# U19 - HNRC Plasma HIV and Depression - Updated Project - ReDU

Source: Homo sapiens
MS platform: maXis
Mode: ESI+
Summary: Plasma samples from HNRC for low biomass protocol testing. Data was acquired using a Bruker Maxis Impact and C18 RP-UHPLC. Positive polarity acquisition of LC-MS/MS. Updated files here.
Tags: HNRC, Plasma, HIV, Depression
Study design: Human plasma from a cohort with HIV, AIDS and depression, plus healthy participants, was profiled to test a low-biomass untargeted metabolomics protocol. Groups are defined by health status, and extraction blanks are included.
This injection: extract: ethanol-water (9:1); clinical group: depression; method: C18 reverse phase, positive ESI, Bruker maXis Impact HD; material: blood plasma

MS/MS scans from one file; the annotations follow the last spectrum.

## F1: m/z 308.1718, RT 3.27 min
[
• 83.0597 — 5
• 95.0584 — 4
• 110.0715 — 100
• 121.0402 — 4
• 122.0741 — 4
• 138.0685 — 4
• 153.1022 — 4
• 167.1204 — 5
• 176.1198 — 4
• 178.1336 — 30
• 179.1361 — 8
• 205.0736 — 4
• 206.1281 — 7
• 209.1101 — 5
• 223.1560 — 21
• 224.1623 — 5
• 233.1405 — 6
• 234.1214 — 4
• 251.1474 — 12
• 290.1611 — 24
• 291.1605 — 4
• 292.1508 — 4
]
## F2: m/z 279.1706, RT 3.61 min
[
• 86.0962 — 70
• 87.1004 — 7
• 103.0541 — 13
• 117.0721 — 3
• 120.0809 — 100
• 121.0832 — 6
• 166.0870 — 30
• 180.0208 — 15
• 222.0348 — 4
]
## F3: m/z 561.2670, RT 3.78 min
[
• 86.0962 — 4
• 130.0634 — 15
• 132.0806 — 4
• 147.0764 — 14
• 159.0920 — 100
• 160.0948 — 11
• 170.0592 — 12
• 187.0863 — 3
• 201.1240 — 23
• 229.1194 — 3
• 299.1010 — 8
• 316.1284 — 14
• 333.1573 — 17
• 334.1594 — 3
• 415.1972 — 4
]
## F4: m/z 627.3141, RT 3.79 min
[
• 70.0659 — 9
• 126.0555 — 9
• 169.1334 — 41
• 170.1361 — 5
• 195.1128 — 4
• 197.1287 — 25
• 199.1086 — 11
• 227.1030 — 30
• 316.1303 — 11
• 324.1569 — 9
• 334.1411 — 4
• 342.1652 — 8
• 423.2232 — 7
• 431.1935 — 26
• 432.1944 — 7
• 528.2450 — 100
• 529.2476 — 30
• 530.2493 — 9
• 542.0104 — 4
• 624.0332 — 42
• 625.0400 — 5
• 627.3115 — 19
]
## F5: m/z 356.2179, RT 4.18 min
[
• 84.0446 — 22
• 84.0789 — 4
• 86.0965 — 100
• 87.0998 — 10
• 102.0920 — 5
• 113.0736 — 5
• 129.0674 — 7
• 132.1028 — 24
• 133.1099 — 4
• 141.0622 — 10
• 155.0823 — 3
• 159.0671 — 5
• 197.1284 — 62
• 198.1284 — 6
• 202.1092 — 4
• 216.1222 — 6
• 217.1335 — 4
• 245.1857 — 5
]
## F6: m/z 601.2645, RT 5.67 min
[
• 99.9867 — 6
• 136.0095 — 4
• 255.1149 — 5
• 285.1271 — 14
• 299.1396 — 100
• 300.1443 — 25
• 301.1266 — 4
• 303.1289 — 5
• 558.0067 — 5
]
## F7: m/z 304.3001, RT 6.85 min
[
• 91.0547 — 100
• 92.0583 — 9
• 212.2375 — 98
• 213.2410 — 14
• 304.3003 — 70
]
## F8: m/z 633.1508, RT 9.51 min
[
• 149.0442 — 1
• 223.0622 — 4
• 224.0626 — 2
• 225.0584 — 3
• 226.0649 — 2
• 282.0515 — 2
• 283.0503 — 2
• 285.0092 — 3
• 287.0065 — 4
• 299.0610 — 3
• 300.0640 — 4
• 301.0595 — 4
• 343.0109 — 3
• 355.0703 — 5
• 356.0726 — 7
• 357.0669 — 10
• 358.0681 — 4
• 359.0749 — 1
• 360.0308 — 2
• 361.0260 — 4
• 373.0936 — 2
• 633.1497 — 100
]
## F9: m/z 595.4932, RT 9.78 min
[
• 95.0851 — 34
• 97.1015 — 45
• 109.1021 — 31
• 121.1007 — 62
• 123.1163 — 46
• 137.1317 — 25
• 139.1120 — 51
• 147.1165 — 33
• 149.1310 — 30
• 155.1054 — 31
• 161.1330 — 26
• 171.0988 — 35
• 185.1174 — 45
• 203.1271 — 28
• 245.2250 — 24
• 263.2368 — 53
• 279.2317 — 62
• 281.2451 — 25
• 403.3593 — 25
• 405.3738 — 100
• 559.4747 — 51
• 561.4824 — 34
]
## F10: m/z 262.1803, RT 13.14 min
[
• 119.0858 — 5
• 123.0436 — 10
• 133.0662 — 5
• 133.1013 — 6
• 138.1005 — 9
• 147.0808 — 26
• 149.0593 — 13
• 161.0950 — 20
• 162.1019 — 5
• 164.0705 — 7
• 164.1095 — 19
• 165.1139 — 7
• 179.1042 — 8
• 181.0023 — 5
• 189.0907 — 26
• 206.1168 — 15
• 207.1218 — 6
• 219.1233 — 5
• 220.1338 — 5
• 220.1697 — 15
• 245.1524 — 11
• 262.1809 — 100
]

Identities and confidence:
F1 (308.1718): Ion C14H22N5O3+, likely [M+H]+ of C14H21N5O3; structure open. Likely class: Carboxylic acids and derivatives.
Possible structures for C14H21N5O3 [M+H]+ (probability): CC(C)CC1NC(=O)CNC(=O)C(Cc2cnc[nH]2)NC1=O (in silico): 11%; CC(C)CC1NC(=O)C(Cc2cnc[nH]2)NC(=O)CNC1=O (in silico): 9%; none of these: 80%
Peak formulas, by exact mass: 290.1611 C14H20N5O2+; 223.1560 C11H19N4O+; 206.1281 C11H16N3O+; 178.1336 C10H16N3+; 153.1022 C8H13N2O+; 121.0402 C6H5N2O+; 110.0715 C5H8N3+; 83.0597 C4H7N2+
F2 (279.1706): C15H22N2O3, seen as [M+H]+. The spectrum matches H-Leu-Phe-OH, C(=O)(O)C(Cc1ccccc1)NC(=O)C(N)CC(C)C (MSI level 2). No standard was run, so an isomer is possible.
Peak formulas, by exact mass: 166.0870 C9H12NO2+; 120.0809 C8H10N+; 103.0541 C8H7+; 86.0962 C5H12N+
F3 (561.2670): Ion C26H37N6O8+, likely [M+H]+ of C26H36N6O8; structure open. Estimated probability 0.99.
Possible structures for C26H36N6O8 [M+H]+ (probability): CCC(C)C(NC(=O)C(N)CC(=O)O)C(=O)NC(Cc1c[nH]c2ccccc12)C(=O)NC(CCC(N)=O)C(=O)O (in silico): 11%; CC(C)CC(NC(=O)C(N)CC(=O)O)C(=O)NC(Cc1c[nH]c2ccccc12)C(=O)NC(CCC(N)=O)C(=O)O (in silico): 7%; none of these: 82%
Peak formulas, by exact mass: 415.1972 C21H27N4O5+; 316.1284 C16H18N3O4+; 201.1240 C9H17N2O3+; 170.0592 C11H8NO+; 159.0920 C10H11N2+; 147.0764 C5H11N2O3+
F4 (627.3141): Ion C31H43N6O8+, likely [M+H]+ of C31H42N6O8; structure open. Estimated probability 0.98.
Possible structures for C31H42N6O8 [M+H]+ (probability): CC(C)C(N)C(=O)N1CCCC1C(=O)N1CCCC1C(=O)NC(CCC(=O)O)C(=O)NC(Cc1c[nH]c2ccccc12)C(=O)O (in silico): 23%; none of these: 77%
Peak formulas, by exact mass: 627.3115 precursor; 528.2450 C26H34N5O7+; 423.2232 C20H31N4O6+; 342.1652 C15H24N3O6+; 316.1303 C18H20O5+•; 199.1086 C9H15N2O3+; 197.1287 C10H17N2O2+; 169.1334 C9H17N2O+; 126.0555 C6H8NO2+; 70.0659 C4H8N+
F5 (356.2179): Ion formula C17H30N3O5+; adduct and structure open.
Peak formulas, by exact mass: 245.1857 C12H25N2O3+; 216.1222 C10H18NO4+; 198.1284 C14H16N+; 197.1284 C10H17N2O2+; 132.1028 C6H14NO2+; 102.0920 C5H12NO+; 86.0965 C5H12N+; 84.0446 C4H6NO+
F6 (601.2645): Ion C33H37N4O7+, likely [M+H]+ of C33H36N4O7; structure open.
Peak formulas, by exact mass: 303.1289 C11H19N4O6+; 299.1396 C17H19N2O3+; 285.1271 C21H17O+
F7 (304.3001): Ion formula C21H38N+; adduct and structure open.
Peak formulas, by exact mass: 304.3003 precursor; 212.2375 C14H30N+; 91.0547 C7H7+
F8 (633.1508): Unassigned.
F9 (595.4932): Ion formula probably C36H67O6+.
Peak formulas, by exact mass: 405.3738 C27H49O2+; 279.2317 C18H31O2+; 263.2368 C18H31O+; 203.1271 C10H19O4+; 185.1174 C10H17O3+; 161.1330 C12H17+; 147.1165 C11H15+; 139.1120 C9H15O+; 137.1317 C10H17+; 123.1163 C9H15+; 121.1007 C9H13+; 109.1021 C8H13+; 97.1015 C7H13+; 95.0851 C7H11+
F10 (262.1803): Ion formula C16H24NO2+; adduct and structure open. Estimated probability 0.98.
Peak formulas, by exact mass: 262.1809 precursor; 220.1697 C14H22NO+; 220.1338 C13H18NO2+; 206.1168 C12H16NO2+; 189.0907 C12H13O2+; 164.0705 C9H10NO2+; 149.0593 C9H9O2+; 147.0808 C10H11O+; 133.1013 C10H13+; 123.0436 C7H7O2+; 119.0858 C9H11+
